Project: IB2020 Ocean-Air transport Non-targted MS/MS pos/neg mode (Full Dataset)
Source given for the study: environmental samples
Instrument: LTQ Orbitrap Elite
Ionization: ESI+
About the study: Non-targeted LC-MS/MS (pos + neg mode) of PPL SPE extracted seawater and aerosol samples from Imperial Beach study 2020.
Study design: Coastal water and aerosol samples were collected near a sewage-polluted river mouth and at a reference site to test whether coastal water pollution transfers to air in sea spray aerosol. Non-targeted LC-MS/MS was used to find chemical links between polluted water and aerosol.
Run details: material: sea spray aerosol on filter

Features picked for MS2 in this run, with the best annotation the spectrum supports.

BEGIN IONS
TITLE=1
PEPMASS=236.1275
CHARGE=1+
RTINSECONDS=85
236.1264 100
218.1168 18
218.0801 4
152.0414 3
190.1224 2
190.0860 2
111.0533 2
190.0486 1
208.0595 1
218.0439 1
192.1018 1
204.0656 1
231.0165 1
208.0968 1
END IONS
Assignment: Composition C13H18NO3+; not identified further.
Annotated peaks: 190.0860 C11H12NO2+ (loss of C2H6O); 190.1224 C12H16NO+ (loss of CH2O2); 192.1018 C11H14NO2+ (loss of C2H4O); 208.0968 C11H14NO3+ (loss of C2H4); 218.1168 C13H16NO2+ (loss of H2O); 236.1264 C13H18NO3+ precursor

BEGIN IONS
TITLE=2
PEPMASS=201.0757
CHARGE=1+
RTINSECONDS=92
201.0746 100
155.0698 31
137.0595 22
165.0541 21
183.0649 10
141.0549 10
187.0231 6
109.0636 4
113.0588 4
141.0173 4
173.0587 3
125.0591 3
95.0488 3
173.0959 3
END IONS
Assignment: Composition C9H13O5+; not identified further.
Annotated peaks: 95.0488 C6H7O+; 109.0636 C7H9O+ (loss of C2H4O4); 113.0588 C6H9O2+ (loss of C3H4O3); 125.0591 C7H9O2+ (loss of C2H4O3); 137.0595 C8H9O2+ (loss of CH2O2 + H2O); 141.0173 C6H5O4+ (loss of C3H8O); 141.0549 C7H9O3+ (loss of C2H4O2); 155.0698 C8H11O3+ (loss of CH2O2); 165.0541 C9H9O3+ (loss of 2 H2O); 183.0649 C9H11O4+ (loss of H2O); 201.0746 C9H13O5+ precursor

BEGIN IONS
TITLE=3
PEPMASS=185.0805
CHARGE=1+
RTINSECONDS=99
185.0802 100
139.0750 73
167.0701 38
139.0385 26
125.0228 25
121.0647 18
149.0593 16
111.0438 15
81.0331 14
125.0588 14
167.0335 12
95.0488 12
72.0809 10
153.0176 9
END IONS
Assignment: Ion C9H13O4+, likely [M+H]+ of C9H12O4; structure open.
Annotated peaks: 81.0331 C5H5O+; 95.0488 C6H7O+ (loss of C3H6O3); 111.0438 C6H7O2+ (loss of C3H6O2); 121.0647 C8H9O+ (loss of CH2O2 + H2O); 125.0228 C6H5O3+ (loss of C3H8O); 125.0588 C7H9O2+ (loss of C2H4O2); 139.0385 C7H7O3+ (loss of C2H6O); 139.0750 C8H11O2+ (loss of CH2O2); 149.0593 C9H9O2+ (loss of 2 H2O); 167.0701 C9H11O3+ (loss of H2O); 185.0802 C9H13O4+ precursor

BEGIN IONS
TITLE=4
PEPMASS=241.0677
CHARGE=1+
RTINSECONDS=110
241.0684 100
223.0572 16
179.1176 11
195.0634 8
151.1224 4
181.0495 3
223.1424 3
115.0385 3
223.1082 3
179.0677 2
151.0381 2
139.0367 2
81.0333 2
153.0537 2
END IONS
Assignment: Ion C9H14NaO6+, likely [M+Na]+ of C9H14O6; structure open.
Annotated peaks: 81.0333 C5H5O+; 115.0385 C5H7O3+; 139.0367 C5H8NaO3+; 151.0381 C8H7O3+ (loss of CH7NaO3); 153.0537 C8H9O3+ (loss of CH5NaO3); 179.0677 C8H12NaO3+ (loss of CH2O3); 181.0495 C9H9O4+ (loss of H5NaO2); 223.0572 C9H12NaO5+ (loss of H2O); 241.0684 C9H14NaO6+ precursor

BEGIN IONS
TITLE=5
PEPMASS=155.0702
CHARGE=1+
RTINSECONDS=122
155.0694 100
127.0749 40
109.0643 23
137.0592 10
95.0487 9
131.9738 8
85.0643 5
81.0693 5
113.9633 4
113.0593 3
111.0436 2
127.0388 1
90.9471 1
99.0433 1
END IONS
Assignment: Composition C8H11O3+; not identified further.
Annotated peaks: 81.0693 C6H9+ (loss of C2H2O3); 85.0643 C5H9O+ (loss of C3H2O2); 95.0487 C6H7O+ (loss of C2H4O2); 109.0643 C7H9O+ (loss of CH2O2); 113.0593 C6H9O2+ (loss of C2H2O); 127.0749 C7H11O2+ (loss of CO); 137.0592 C8H9O2+ (loss of H2O); 155.0694 C8H11O3+ precursor
